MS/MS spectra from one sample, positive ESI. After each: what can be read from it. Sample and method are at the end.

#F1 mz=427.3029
strong (>30%): 409.292 [C20H37N6O3+ (loss of H2O)]
medium (5-30%): 212.176 [C11H22N3O+] 367.270 [C19H35N4O3+ (loss of CH4N2O)] 410.295 427.303 [C20H39N6O4+ (precursor)]
weak (<5%): 269.186 [C14H25N2O3+]
-> [M+H]+ of C20H38N6O4. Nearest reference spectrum leupeptin, CC(C)CC(NC(=O)C(CC(C)C)NC(C)=O)C(=O)NC(C=O)CCCN=C(N)N; the fit is partial, so an isomer is as likely. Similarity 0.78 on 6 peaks. RT 3.3 min.

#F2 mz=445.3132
strong (>30%): 367.270 [C19H35N4O3+ (loss of CH6N2O2)] 409.292 [C20H37N6O3+ (loss of 2 H2O)] 427.303 [C20H39N6O4+ (loss of H2O)]
medium (5-30%): 212.176 [C11H22N3O+] 269.186 [C14H25N2O3+] 270.087 410.295 428.306 445.313 [C20H41N6O5+ (precursor)]
weak (<5%): 141.113 142.097 237.171 368.274
-> The ion is C20H41N6O5+. Another ion of the same compound would help confirm this. Confidence 0.94. RT 3.0 min.

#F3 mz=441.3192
strong (>30%): 423.308 [C21H39N6O3+ (loss of H2O)]
medium (5-30%): 212.176 [C11H22N3O+] 381.286 [C20H37N4O3+ (loss of CH4N2O)] 424.311 441.318 [C21H41N6O4+ (precursor)]
weak (<5%): 141.113 [C6H13N4+] 283.202 [C15H27N2O3+]
-> Putatively Leupeptin Pr-LL (C21H40N6O4, [M+H]+): CCC(=O)NC(CC(C)C)C(=O)NC(CC(C)C)C(=O)NC(C=O)CCCN=C(N)N No standard was run, so an isomer is possible. RT 3.4 min.

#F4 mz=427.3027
strong (>30%): 409.292 [C20H37N6O3+ (loss of H2O)]
medium (5-30%): 212.176 [C11H22N3O+] 367.270 [C19H35N4O3+ (loss of CH4N2O)] 410.295 427.302 [C20H39N6O4+ (precursor)]
weak (<5%): 141.113 [C6H13N4+] 269.186 [C14H25N2O3+]
-> Formula C20H38N6O4, ion [M+H]+. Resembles leupeptin (CC(=O)NC(CC(C)C)C(=O)NC(CC(C)C)C(=O)NC(C=O)CCCN=C(N)N) but not peak for peak; possibly an isomer. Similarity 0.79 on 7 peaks. RT 3.1 min.

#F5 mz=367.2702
strong (>30%): 195.149 [C11H19N2O+] 212.176 [C11H22N3O+] 367.270 [C19H35N4O3+ (precursor)]
medium (5-30%): 100.095 110.071 [C5H8N3+] 120.081 [C8H10N+] 128.107 [C7H14NO+] 129.102 [C6H13N2O+] 156.102 [C8H14NO2+] 167.154 [C10H19N2+] 171.023 200.070 [C12H10NO2+] 213.179 223.054 224.057 225.050 251.118 269.186 [C14H25N2O3+ (loss of C5H10N2)] 321.123 324.155 327.134 336.192 349.260 [C19H33N4O2+ (loss of H2O)] 350.105
weak (<5%): 101.060 116.071 [C5H10NO2+] 130.065 152.071 156.076 166.086 167.147 189.033 195.099 237.160 308.139
-> The ion is C19H35N4O3+. Possibly formed in the source. Confidence 0.99. RT 3.1 min.

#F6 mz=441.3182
strong (>30%): 381.286 [C20H37N4O3+ (loss of CH4N2O)] 423.308 [C21H39N6O3+ (loss of H2O)] 441.318 [C21H41N6O4+ (precursor)]
medium (5-30%): 128.107 139.098 141.113 [C6H13N4+] 212.176 [C11H22N3O+] 237.171 [C12H21N4O+] 283.202 [C15H27N2O3+] 367.271 409.292 424.311
weak (<5%): 100.076 142.098 170.118 [C9H16NO2+] 195.149 [C11H19N2O+] 213.123 229.155 269.186 321.181 382.290
-> Level 3: C21H40N6O4 | [M+H]+ | Leupeptin Pr-LL or isomer | CCC(=O)NC(CC(C)C)C(=O)NC(CC(C)C)C(=O)NC(C=O)CCCN=C(N)N. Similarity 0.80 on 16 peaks. RT 2.9 min.

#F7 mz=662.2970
strong (>30%): 415.209 479.207
medium (5-30%): 389.230 416.212 453.228 480.210 580.288 644.286 [C30H39FN7O8+ (loss of H2O)]
weak (<5%): 398.183 497.218 645.289
-> Formula only (level 4): C30H40FN7O9, [M+H]+. RT 3.1 min.

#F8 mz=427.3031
strong (>30%): 409.292 [C20H37N6O3+ (loss of H2O)]
medium (5-30%): 128.082 212.176 [C11H22N3O+] 367.270 [C19H35N4O3+ (loss of CH4N2O)] 410.296 427.303 [C20H39N6O4+ (precursor)]
weak (<5%): 269.186 [C14H25N2O3+]
-> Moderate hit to leupeptin, CC(=O)NC(CC(C)C)C(=O)NC(CC(C)C)C(=O)NC(C=O)CCCN=C(N)N; C20H38N6O4 as [M+H]+. The formula is firmer than the structure. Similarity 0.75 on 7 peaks. RT 3.4 min.

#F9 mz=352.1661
strong (>30%): 120.081 [C8H10N+ phenylalanine immonium] 188.071 [C11H10NO2+] 205.097 [C11H13N2O2+]
medium (5-30%): 175.087 [C10H11N2O+] 352.165 [C20H22N3O3+ (precursor)]
weak (<5%): 121.084 130.065 [C9H8N+ indolylmethyl (quinolinium)] 189.074 206.101 306.160 [C19H20N3O+ (loss of CH2O2)]
-> Neutral formula C20H21N3O3 ([M+H]+); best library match H-phe-trp-oh, SMILES NC(Cc1ccccc1)C(=O)NC(Cc1c[nH]c2ccccc12)C(=O)O. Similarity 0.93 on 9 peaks. RT 3.0 min.

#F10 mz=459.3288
strong (>30%): 381.286 [C20H37N4O3+ (loss of CH6N2O2)] 423.308 [C21H39N6O3+ (loss of 2 H2O)] 441.318 [C21H41N6O4+ (loss of H2O)]
medium (5-30%): 141.113 [C6H13N4+] 142.097 [C6H12N3O+] 212.176 [C11H22N3O+] 283.202 [C15H27N2O3+] 367.270 [C19H35N4O3+ (loss of C2H8N2O2)] 409.292 [C20H37N6O3+ (loss of CH6O2)] 424.311 427.303 [C20H39N6O4+ (loss of CH4O)] 442.321 459.327 [C21H43N6O5+ (precursor)]
weak (<5%): 195.149 237.171 382.289 410.296
-> The ion is C21H43N6O5+. Another ion of the same compound would help confirm this. Confidence 0.92. RT 3.1 min.

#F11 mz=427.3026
strong (>30%): 409.292 [C20H37N6O3+ (loss of H2O)]
medium (5-30%): 212.176 [C11H22N3O+] 367.270 [C19H35N4O3+ (loss of CH4N2O)] 410.295 427.302 [C20H39N6O4+ (precursor)]
weak (<5%): 141.113 [C6H13N4+] 269.186 [C14H25N2O3+] 368.274
-> [M+H]+ of C20H38N6O4. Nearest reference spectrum leupeptin, O=CC(CCCN=C(N)N)NC(=O)C(CC(C)C)NC(=O)C(CC(C)C)NC(C)=O; the fit is partial, so an isomer is as likely. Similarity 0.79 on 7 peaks. RT 3.0 min.

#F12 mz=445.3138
strong (>30%): 367.271 [C19H35N4O3+ (loss of CH6N2O2)] 409.292 [C20H37N6O3+ (loss of 2 H2O)] 427.303 [C20H39N6O4+ (loss of H2O)]
medium (5-30%): 116.071 [C5H10NO2+] 212.176 [C11H22N3O+] 269.186 [C14H25N2O3+] 357.250 [C17H33N4O4+ (loss of C3H8N2O)] 410.295 428.306
weak (<5%): 120.081 129.102 [C6H13N2O+] 132.102 141.113 142.098 [C6H12N3O+] 159.092 [C10H11N2+] 205.097 368.274
-> The ion is C20H41N6O5+. Another ion of the same compound would help confirm this. Confidence 0.92. RT 3.2 min.

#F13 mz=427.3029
strong (>30%): 409.292 [C20H37N6O3+ (loss of H2O)]
medium (5-30%): 212.176 [C11H22N3O+] 367.270 [C19H35N4O3+ (loss of CH4N2O)] 410.295 427.302 [C20H39N6O4+ (precursor)]
weak (<5%): 269.186 [C14H25N2O3+] 368.273
-> Tentative: leupeptin (C20H38N6O4, [M+H]+), CC(=O)NC(CC(C)C)C(=O)NC(CC(C)C)C(=O)NC(C=O)CCCN=C(N)N, or a close isomer. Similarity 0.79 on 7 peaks. May be an in-source fragment of F12. RT 3.2 min.

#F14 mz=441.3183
strong (>30%): 423.308 [C21H39N6O3+ (loss of H2O)] 441.318 [C21H41N6O4+ (precursor)]
medium (5-30%): 141.113 [C6H13N4+] 212.176 [C11H22N3O+] 283.202 [C15H27N2O3+] 381.286 [C20H37N4O3+ (loss of CH4N2O)] 424.311
weak (<5%): 237.171 [C12H21N4O+] 382.289
-> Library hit: Leupeptin Pr-LL; C21H40N6O4; [M+H]+; CCC(=O)NC(CC(C)C)C(=O)NC(CC(C)C)C(=O)NC(C=O)CCCN=C(N)N. Regioisomers cannot be ruled out by MS2. Possibly an in-source product of F10. RT 3.1 min.

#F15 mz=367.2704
strong (>30%): 173.129 [C8H17N2O2+] 195.149 [C11H19N2O+] 212.176 [C11H22N3O+] 367.270 [C19H35N4O3+ (precursor)]
medium (5-30%): 100.095 110.071 [C5H8N3+] 120.081 [C8H10N+] 128.107 [C7H14NO+] 129.102 [C6H13N2O+] 156.077 [C6H10N3O2+] 156.102 [C8H14NO2+] 167.154 [C10H19N2+] 174.132 201.124 [C9H17N2O3+] 213.179 269.186 [C14H25N2O3+ (loss of C5H10N2)] 349.260 [C19H33N4O2+ (loss of H2O)]
weak (<5%): 166.086 [C9H12NO2+] 196.153 207.113 [C11H15N2O2+]
-> The ion is C19H35N4O3+. Possibly formed in the source. Confidence 0.99. RT 2.9 min.

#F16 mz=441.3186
strong (>30%): 423.308 [C21H39N6O3+ (loss of H2O)]
medium (5-30%): 212.176 [C11H22N3O+] 381.286 [C20H37N4O3+ (loss of CH4N2O)] 424.311 441.318 [C21H41N6O4+ (precursor)]
weak (<5%): 141.113 [C6H13N4+] 283.201 [C15H27N2O3+] 367.270 382.289
-> Level 2: Leupeptin Pr-LL | C21H40N6O4 | [M+H]+ | CCC(=O)NC(CC(C)C)C(=O)NC(CC(C)C)C(=O)NC(C=O)CCCN=C(N)N A positional isomer or stereoisomer could give the same spectrum. RT 3.3 min.

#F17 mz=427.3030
strong (>30%): 409.292 [C20H37N6O3+ (loss of H2O)]
medium (5-30%): 212.176 [C11H22N3O+] 367.271 [C19H35N4O3+ (loss of CH4N2O)] 410.296 427.303 [C20H39N6O4+ (precursor)]
weak (<5%): 141.113 [C6H13N4+] 229.155 269.186 [C14H25N2O3+] 368.274
-> [M+H]+ of C20H38N6O4. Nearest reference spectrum leupeptin, CC(=O)NC(CC(C)C)C(=O)NC(CC(C)C)C(=O)NC(C=O)CCCN=C(N)N; the fit is partial, so an isomer is as likely. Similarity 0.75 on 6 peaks. RT 3.5 min.

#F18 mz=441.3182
strong (>30%): 423.308 [C21H39N6O3+ (loss of H2O)] 441.318 [C21H41N6O4+ (precursor)]
medium (5-30%): 212.176 [C11H22N3O+] 229.155 283.202 [C15H27N2O3+] 367.270 381.286 [C20H37N4O3+ (loss of CH4N2O)] 424.311
weak (<5%): 141.113 [C6H13N4+] 142.097 195.149 [C11H19N2O+] 382.289
-> Level 2: Leupeptin Pr-LL | C21H40N6O4 | [M+H]+ | CCC(=O)NC(CC(C)C)C(=O)NC(CC(C)C)C(=O)NC(C=O)CCCN=C(N)N Isomers are not excluded. RT 3.0 min.

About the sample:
Organism: Streptomyces sp.
Mass spectrometer: Q Exactive
Sample metadata: time: 14 days; method: C18 reversed phase, positive mode DDA, Q Exactive; material: culture extract; medium: ISP-2 agar; extract: methanol
Project: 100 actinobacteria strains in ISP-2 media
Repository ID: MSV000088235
